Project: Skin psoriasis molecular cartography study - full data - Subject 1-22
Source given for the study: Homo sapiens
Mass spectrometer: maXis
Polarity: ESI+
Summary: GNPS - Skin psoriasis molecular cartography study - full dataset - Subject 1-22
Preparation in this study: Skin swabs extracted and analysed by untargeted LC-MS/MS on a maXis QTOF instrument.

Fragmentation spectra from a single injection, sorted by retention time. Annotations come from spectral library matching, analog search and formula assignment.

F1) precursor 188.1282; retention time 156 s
strong (>30%): 170.117 [C9H16NO2+ (H2O lost)]
medium (5-30%): 125.095 142.124 [C8H16NO+ (CH2O2 lost)] 153.092 [C9H13O2+ (H2O + NH3 lost)] 171.102 [C9H15O3+ (NH3 lost)] 171.121 188.127 [precursor]
weak (<5%): 97.102 107.084 124.112 127.112 135.083 152.108 154.095
-> Likely formula C9H17NO3 ([M+H]+, ion C9H18NO3+). Likely class: Fatty Acyls. (p = 0.96).
Ranked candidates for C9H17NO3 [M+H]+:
- 9-amino-9-oxononanoic acid, NC(=O)CCCCCCCC(=O)O (0.31)
- 3-(2-amino-2-oxoethyl)-5-methylhexanoic acid, CC(C)CC(CC(N)=O)CC(=O)O (0.05)
- other (0.64)

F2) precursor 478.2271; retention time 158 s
strong (>30%): 107.049 [C7H7O+] 115.039 [C5H7O3+] 133.050 [C5H9O4+] 149.096 [C10H13O+] 209.118 [C12H17O3+] 478.229 [precursor]
medium (5-30%): 149.061 [C9H9O2+] 150.076 [C5H12NO4+] 191.105 259.080 [C11H15O7+] 263.130 293.135 295.103 [C11H19O9+] 329.163 [C19H23NO4+•]
-> Ion formula C21H36NO11+; adduct and structure open. Likely class: Fatty Acyls. (p = 1.00)

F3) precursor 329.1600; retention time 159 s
strong (>30%): 107.049 [C7H7O+] 173.061 [C11H9O2+] 233.082 [C13H13O4+ (C3H12O3 lost)]
medium (5-30%): 149.060 [C9H9O2+] 149.095 [C10H13O+] 150.099 173.096 [C12H13O+] 191.106 [C12H15O2+] 203.068 215.068 215.104 233.114 234.084 257.119 [C16H17O3+ (H8O4 lost)]
-> Likely formula C16H24O7 ([M+H]+, ion C16H25O7+). (p = 0.97).
Ranked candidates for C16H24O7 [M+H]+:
- Rhododendrin, CC(CCc1ccc(O)cc1)OC1OC(CO)C(O)C(O)C1O (0.24)
- CC(O)CCc1ccc(OC2OC(CO)C(O)C(O)C2O)cc1 (0.03)
- other (0.73)

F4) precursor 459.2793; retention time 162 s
strong (>30%): 133.086 [C6H13O3+] 177.113 [C8H17O4+] 459.278 [precursor]
medium (5-30%): 89.060 [C4H9O2+] 103.040 221.139 [C10H21O5+] 327.200 [C14H31O8+] 443.209
weak (<5%): 134.089 178.116 265.162 283.176 [C12H27O7+] 371.232 415.251 [C18H39O10+ (C2H4O lost)]
-> C20H42O11, [M+H]+: decaethylene glycol or an isomer (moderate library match). O(CCOCCOCCO)CCOCCOCCOCCOCCOCCOCCO. Belongs to Organic oxygen compounds / Organooxygen compounds.

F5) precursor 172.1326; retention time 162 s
strong (>30%): 143.106 [C8H15O2+ (CH3N lost)] 172.133 [precursor]
medium (5-30%): 83.085 [C6H11+ (C3H7NO2 lost)] 93.071 [C7H9+ (C2H9NO2 lost)] 107.085 [C8H11+ (CH7NO2 lost)] 109.103 111.078 125.096 [C8H13O+ (CH5NO lost)] 131.045 137.097 [C9H13O+ (H2O + NH3 lost)] 153.090 155.073 155.105 155.154
-> Ion formula C9H18NO2+; adduct and structure open. (p = 0.94)

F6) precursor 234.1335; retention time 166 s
strong (>30%): 217.107 [C10H17O5+ (NH3 lost)]
medium (5-30%): 143.107 [C8H15O2+ (C2H5NO3 lost)] 155.070 [C8H11O3+ (C2H9NO2 lost)] 173.081 [C8H13O4+ (C2H7NO lost)] 217.141 218.109 234.134 [precursor]
weak (<5%): 111.044 [C6H7O2+] 125.096 [C8H13O+] 199.095
-> Ion formula C10H20NO5+; adduct and structure open. (p = 1.00)

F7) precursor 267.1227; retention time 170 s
strong (>30%): 249.112 [C14H17O4+ (H2O lost)]
medium (5-30%): 159.081 [C11H11O+] 187.075 [C12H11O2+ (C2H8O3 lost)] 250.116
weak (<5%): 189.091 [C12H13O2+ (C2H6O3 lost)] 203.071 [C12H11O3+ (C2H8O2 lost)] 204.078 219.101 [C13H15O3+ (CH4O2 lost)]
-> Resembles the [M+H]+ spectrum of Citrinin (CC1=c2c(C)c(O)c(C(=O)O)c(O)c2=COC1C, m/z 251.0914); the precursor differs by +CH4. (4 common, 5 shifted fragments) Likely C14H18O5, observed as [M+H]+. The formula is firmer than the structure.

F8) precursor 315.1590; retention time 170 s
strong (>30%): 211.076 [C14H11O2+] 279.137 [C19H19O2+ (2 H2O lost)]
medium (5-30%): 199.075 [C13H11O2+] 212.079 225.091 [C15H13O2+ (C4H10O2 lost)] 237.090 [C16H13O2+ (C3H10O2 lost)] 241.088 [C15H13O3+ (C4H10O lost)] 280.140 297.147 [C19H21O3+ (H2O lost)]
weak (<5%): 149.059 [C9H9O2+] 161.096 238.098 253.123 298.153
-> Ion formula C19H23O4+; adduct and structure open. (p = 1.00)

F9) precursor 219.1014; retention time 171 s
strong (>30%): 219.101 [precursor]
medium (5-30%): 157.063 174.067 [C11H10O2+•] 175.074 189.092 [C12H13O2+ (CH2O lost)] 201.091 [C13H13O2+ (H2O lost)]
weak (<5%): 131.086 [C10H11+ (C3H4O3 lost)] 133.102 [C10H13+ (C3H2O3 lost)] 159.081 [C11H11O+ (C2H4O2 lost)] 160.053 169.070 183.101 186.067 191.107 [C12H15O2+ (CO lost)]
-> Ion formula C13H15O3+; adduct and structure open. (p = 1.00)

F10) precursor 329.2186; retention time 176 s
strong (>30%): 329.218 [precursor]
medium (5-30%): 155.107 [C9H15O2+] 175.119 [C6H15N4O2+] 311.130
weak (<5%): 116.069 158.091 195.080 208.167 [C8H22N3O3+] 237.089 253.093 270.170 [C14H24NO4+ (CH5N3 lost)] 287.129 311.208 [C15H27N4O3+ (H2O lost)] 313.144
-> Likely formula C15H28N4O4 ([M+H]+, ion C15H29N4O4+). Likely class: Carboxylic acids and derivatives. (p = 0.97)

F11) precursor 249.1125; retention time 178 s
strong (>30%): 249.112 [precursor]
medium (5-30%): 117.091 [C6H13O2+] 159.080 [C11H11O+ (C3H6O3 lost)] 187.077 [C12H11O2+ (C2H6O2 lost)] 204.078 [C12H12O3+•] 216.078 [C13H12O3+•] 231.100 [C14H15O3+ (H2O lost)]
weak (<5%): 131.085 [C10H11+] 157.062 170.074 171.078 189.089 190.067 203.069 [C12H11O3+ (C2H6O lost)]
-> Ion formula C14H17O4+; adduct and structure open. (p = 0.99)

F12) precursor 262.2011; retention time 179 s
strong (>30%): 227.164 [C13H23O3+ (H2O + NH3 lost)]
medium (5-30%): 109.101 [C8H13+] 127.112 [C8H15O+] 151.112 [C10H15O+] 191.144 [C13H19O+ (H9NO3 lost)] 209.154 [C13H21O2+ (2 H2O + NH3 lost)] 227.128 228.167 245.137
weak (<5%): 123.081 167.144 173.131 189.112 262.203 [precursor]
-> Likely formula C13H24O4 ([M+NH4]+, ion C13H28NO4+). (p = 0.99)

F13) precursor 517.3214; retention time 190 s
strong (>30%): 103.076 [C5H11O2+] 133.085 [C6H13O3+] 147.101 [C7H15O3+] 177.111 211.096 [C11H15O4+] 517.323 [precursor]
medium (5-30%): 89.060 [C4H9O2+] 134.088 191.127 [C9H19O4+] 221.140 [C10H21O5+] 283.175 [C12H27O7+] 285.117 [C10H21O9+] 307.152 327.201 [C14H31O8+]
-> Likely formula C23H48O12 ([M+H]+, ion C23H49O12+). Likely class: Organooxygen compounds. (p = 0.95).
Ranked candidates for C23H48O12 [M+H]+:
- COCCOCCOCCOCCOCCOCCOCCOCCOCCOCCOCCO (0.52)
- CC(O)COCCOCCOCCOCCOCCOCCOCCOCCOCCOCCO (0.04)
- other (0.44)

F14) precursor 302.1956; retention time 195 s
strong (>30%): 209.117 [C12H17O3+ (C3H11NO2 lost)] 267.159 [C15H23O4+ (H2O + NH3 lost)]
medium (5-30%): 191.105 [C12H15O2+] 207.138 [C13H19O2+ (C2H9NO3 lost)] 249.148 [C15H21O3+ (2 H2O + NH3 lost)] 268.163 300.150 302.196 [precursor]
weak (<5%): 97.066 185.117 189.127 210.122 231.131 250.153
-> Likely formula C15H24O5 ([M+NH4]+, ion C15H28NO5+). (p = 0.96)

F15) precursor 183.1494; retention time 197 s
strong (>30%): 156.139 [C9H18NO+ (HCN lost)] 183.149 [precursor]
medium (5-30%): 100.075 [C5H10NO+ (C5H9N lost)] 157.142
weak (<5%): 123.080 125.059 165.091 167.107
-> Likely formula C10H18N2O ([M+H]+, ion C10H19N2O+). (p = 0.96)

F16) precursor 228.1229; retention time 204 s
strong (>30%): 149.060 [C9H9O2+ (C2H9NO2 lost)] 211.096 [C11H15O4+ (NH3 lost)]
medium (5-30%): 105.034 [C7H5O+] 150.063
weak (<5%): 151.114 211.138 212.099
-> Ion formula C11H18NO4+; adduct and structure open. Likely class: Benzene and substituted derivatives. (p = 1.00)

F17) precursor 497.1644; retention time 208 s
strong (>30%): 151.039 [C8H7O3+] 185.081 [C9H13O4+]
medium (5-30%): 152.043 153.053 169.049 [C8H9O4+] 267.154 295.082 [C14H15O7+] 297.149 [C19H21O3+] 298.150 313.092 [C14H17O8+] 314.093 495.260
weak (<5%): 127.040 [C6H7O3+] 279.139 [C19H19O2+]
-> Likely formula C23H28O12 ([M+H]+, ion C23H29O12+). Likely class: Tannins. (p = 0.96).
Ranked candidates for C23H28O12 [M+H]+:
- COc1cc(C(=O)OCC2OC(Oc3cc(OC)c(OC)c(OC)c3)C(O)C(O)C2O)ccc1O (0.44)
- other (0.56)

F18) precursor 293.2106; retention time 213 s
strong (>30%): 99.043 [C5H7O2+] 101.061 109.100 165.127 [C11H17O+] 193.122 [C12H17O2+] 193.158 [C13H21O+] 211.140 217.157 [C15H21O+ (C3H8O2 lost)] 257.190 [C18H25O+ (2 H2O lost)] 275.200 [C18H27O2+ (H2O lost)] 293.210 [precursor]
medium (5-30%): 133.102 [C10H13+] 161.134 276.211
-> Ion formula C18H29O3+; adduct and structure open. (p = 0.97)

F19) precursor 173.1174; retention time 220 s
strong (>30%): 95.085 [C7H11+ (C2H6O3 lost)] 113.096 [C7H13O+ (C2H4O2 lost)] 137.096 [C9H13O+ (2 H2O lost)] 155.107 [C9H15O2+ (H2O lost)]
medium (5-30%): 93.071 [C7H9+ (C2H8O3 lost)] 99.043 [C5H7O2+ (C4H10O lost)] 109.101 [C8H13+ (CH2O2 + H2O lost)] 113.060 [C6H9O2+ (C3H8O lost)] 119.082 156.109 173.117 [precursor]
weak (<5%): 101.062 127.112 138.111
-> Likely formula C9H16O3 ([M+H]+, ion C9H17O3+). (p = 0.94).
Ranked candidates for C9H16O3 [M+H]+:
- 4-oxononanoic acid, CCCCCC(=O)CCC(=O)O (0.20)
- 6-(2-hydroxybutyl)oxan-2-one, CCC(O)CC1CCCC(=O)O1 (0.06)
- other (0.74)

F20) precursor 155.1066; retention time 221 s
strong (>30%): 95.086 [C7H11+ (C2H4O2 lost)] 155.107 [precursor]
medium (5-30%): 93.070 [C7H9+ (C2H6O2 lost)] 109.101 [C8H13+ (CH2O2 lost)] 113.060 [C6H9O2+ (C3H6 lost)] 119.086 [C9H11+ (2 H2O lost)] 137.096 [C9H13O+ (H2O lost)]
weak (<5%): 85.028 [C4H5O2+ (C5H10 lost)] 91.053 [C7H7+ (C2H8O2 lost)] 95.050 [C6H7O+ (C3H8O lost)] 96.089 110.106 127.112 [C8H15O+ (CO lost)] 138.101
-> Ion formula C9H15O2+; adduct and structure open. (p = 1.00)

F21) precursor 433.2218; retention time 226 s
strong (>30%): 307.169 [C21H23O2+]
medium (5-30%): 107.050 [C7H7O+] 131.050 [C9H7O+] 147.080 [C10H11O+] 173.096 [C12H13O+] 187.112 [C13H15O+] 213.129 [C15H17O+] 308.172 349.179 [C23H25O3+ (CH8O4 lost)] 350.185 361.180 [C24H25O3+ (H8O4 lost)] 362.182 379.189 [C24H27O4+ (3 H2O lost)]
weak (<5%): 203.073
-> Likely formula C24H32O7 ([M+H]+, ion C24H33O7+). (p = 0.98)

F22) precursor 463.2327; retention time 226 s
strong (>30%): 107.049 [C7H7O+] 131.048 [C9H7O+] 173.060 [C11H9O2+] 283.167 307.170 349.179 [C23H25O3+] 373.177 [C25H25O3+ (H10O5 lost)]
medium (5-30%): 133.086 [C6H13O3+] 187.110 189.129 [C13H17O+] 213.126 281.153 [C19H21O2+] 284.172 308.168
-> Likely formula C25H34O8 ([M+H]+, ion C25H35O8+). (p = 0.96).
Ranked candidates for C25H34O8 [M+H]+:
- OCC1OC(OC(CCCCc2ccc(O)cc2)CCc2ccc(O)cc2)C(O)C(O)C1O (0.10)
- other (0.90)

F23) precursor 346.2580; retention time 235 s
strong (>30%): 293.209 [C18H29O3+ (2 H2O + NH3 lost)] 311.220 [C18H31O4+ (H2O + NH3 lost)]
medium (5-30%): 127.112 [C8H15O+] 155.108 [C9H15O2+] 169.123 [C10H17O2+] 193.158 209.152 211.170 [C13H23O2+] 227.165 [C13H23O3+] 275.201 [C18H27O2+ (H9NO3 lost)] 294.212 309.204 312.224 327.215
-> Likely formula C18H32O5 ([M+NH4]+, ion C18H36NO5+). (p = 0.96)

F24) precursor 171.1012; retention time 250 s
strong (>30%): 171.102 [precursor]
medium (5-30%): 99.044 [C5H7O2+ (C4H8O lost)] 101.023 [C4H5O3+ (C5H10 lost)] 107.086 [C8H11+ (CH2O2 + H2O lost)] 111.043 [C6H7O2+ (C3H8O lost)] 125.096 [C8H13O+ (CH2O2 lost)]
weak (<5%): 81.069 [C6H9+ (C3H6O3 lost)] 85.063 93.070 [C7H9+ (C2H6O3 lost)] 97.101 [C7H13+ (C2H2O3 lost)] 111.081 [C7H11O+ (C2H4O2 lost)] 119.033 135.080 [C9H11O+ (2 H2O lost)] 153.092 [C9H13O2+ (H2O lost)]
-> Ion formula C9H15O3+; adduct and structure open. (p = 1.00)

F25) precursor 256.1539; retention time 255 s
strong (>30%): 163.075 [C10H11O2+ (C3H11NO2 lost)] 239.127 [C13H19O4+ (NH3 lost)]
medium (5-30%): 105.034 [C7H5O+] 117.091 [C6H13O2+] 164.078 240.130
weak (<5%): 123.043
-> Ion formula C13H22NO4+; adduct and structure open. Likely class: Benzene and substituted derivatives. (p = 1.00)

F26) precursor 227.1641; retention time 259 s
strong (>30%): 109.100 [C8H13+] 209.155 [C13H21O2+ (H2O lost)] 227.165 [precursor]
medium (5-30%): 99.046 107.084 [C8H11+] 121.064 [C8H9O+] 125.098 127.112 [C8H15O+] 133.104 149.063 167.141 177.051 191.146 210.156
-> Ion formula C13H23O3+; adduct and structure open. (p = 0.99)

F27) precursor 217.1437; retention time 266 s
strong (>30%): 217.144 [precursor]
medium (5-30%): 97.102 [C7H13+] 107.085 [C8H11+] 125.096 [C8H13O+ (C3H8O3 lost)] 153.091 [C9H13O2+ (C2H8O2 lost)] 171.139 [C10H19O2+ (CH2O2 lost)] 189.111 [C9H17O4+ (C2H4 lost)] 199.132 [C11H19O3+ (H2O lost)]
weak (<5%): 98.107 109.102 [C8H13+] 126.099 135.081 [C9H11O+ (C2H10O3 lost)] 143.105 171.102 [C9H15O3+ (C2H6O lost)]
-> Ion formula C11H21O4+; adduct and structure open. (p = 1.00)

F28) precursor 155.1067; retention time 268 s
strong (>30%): 109.101 [C8H13+ (CH2O2 lost)] 137.097 [C9H13O+ (H2O lost)] 155.107 [precursor]
medium (5-30%): 83.087 [C6H11+ (C3H4O2 lost)] 93.071 [C7H9+ (C2H6O2 lost)] 95.049 [C6H7O+ (C3H8O lost)] 95.087 [C7H11+ (C2H4O2 lost)] 99.041 109.123 110.103 119.087 138.098
weak (<5%): 97.063 100.048
-> Likely formula C9H14O2 ([M+H]+, ion C9H15O2+). (p = 0.96).
Ranked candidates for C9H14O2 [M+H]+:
- 2-nonen-4-olide, CCCCCC1C=CC(=O)O1 (0.43)
- 2-butan-2-yl-2,3-dihydropyran-6-one, CCC(C)C1CC=CC(=O)O1 (0.05)
- 2-butyl-3-methyl-2H-furan-5-one, CCCCC1OC(=O)C=C1C (0.03)
- other (0.49)

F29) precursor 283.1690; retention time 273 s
strong (>30%): 107.050 [C7H7O+] 283.169 [precursor]
medium (5-30%): 108.050 133.064 [C9H9O+] 189.126 [C13H17O+ (C6H6O lost)] 265.173
weak (<5%): 93.080 161.096 183.117 249.145 255.084 265.134 266.171 267.195
-> Ion formula C19H23O2+; adduct and structure open. (p = 1.00).
Ranked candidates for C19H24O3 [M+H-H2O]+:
- Centrolobol, Oc1ccc(CCCCC(O)CCc2ccc(O)cc2)cc1 (0.10)
- other (0.90)

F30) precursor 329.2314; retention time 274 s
strong (>30%): 211.133 [C12H19O3+] 293.212 [C18H29O3+ (2 H2O lost)] 311.221 [C18H31O4+ (H2O lost)]
medium (5-30%): 99.080 [C6H11O+] 109.101 [C8H13+] 157.121 173.118 [C9H17O3+] 189.109 193.122 195.137 [C12H19O2+] 212.134 275.202 [C18H27O2+ (3 H2O lost)] 294.213 312.226
-> Likely formula C18H32O5 ([M+H]+, ion C18H33O5+). (p = 0.82)

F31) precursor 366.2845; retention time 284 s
strong (>30%): 157.122 [C9H17O2+] 349.258 [C18H37O6+ (NH3 lost)]
medium (5-30%): 99.080 [C6H11O+] 101.096 [C6H13O+] 158.127 175.133 [C9H19O3+] 215.166 350.260 366.288 [precursor]
weak (<5%): 115.077 117.092 [C6H13O2+] 165.054 176.135 351.264
-> Likely formula C18H36O6 ([M+NH4]+, ion C18H40NO6+). (p = 0.97).
Ranked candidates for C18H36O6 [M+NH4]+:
- CC1COC(C)COC(C)COC(C)COC(C)COC(C)CO1 (0.08)
- 1,5,9,13,17,21-hexaoxacyclotetracosane, C1COCCCOCCCOCCCOCCCOCCCOC1 (0.04)
- C=CCOCC(C)OCC(C)OCC(C)OCC(C)OCC(C)O (0.03)
- other (0.85)

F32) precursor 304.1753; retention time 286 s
strong (>30%): 113.060 [C6H9O2+]
medium (5-30%): 99.044 [C5H7O2+] 114.062 137.061 [C8H9O2+] 266.246 285.203
weak (<5%): 95.083 125.094 135.118 241.156 251.201 268.197 269.221 287.162
-> Ion formula C14H26NO6+; adduct and structure open. (p = 0.92)

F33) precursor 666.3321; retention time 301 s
strong (>30%): 155.070 [C8H11O3+] 217.107 [C10H17O5+] 649.307 [C30H49O15+ (NH3 lost)] 666.333 [precursor]
medium (5-30%): 173.082 [C8H13O4+] 227.129 [C12H19O4+] 389.180 [C18H29O9+] 433.207 [C20H33O10+] 605.282 [C28H45O14+ (C2H7NO lost)] 606.284 650.311 651.316 663.408 664.393
-> Likely formula C30H48O15 ([M+NH4]+, ion C30H52NO15+). Likely class: Carboxylic acids and derivatives. (p = 0.91).
Ranked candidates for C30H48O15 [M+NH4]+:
- O=C1CCCCC(=O)OCCOCCOC(=O)CCCCC(=O)OCCOCCOC(=O)CCCCC(=O)OCCOCCO1 (in silico) (0.21)
- other (0.79)
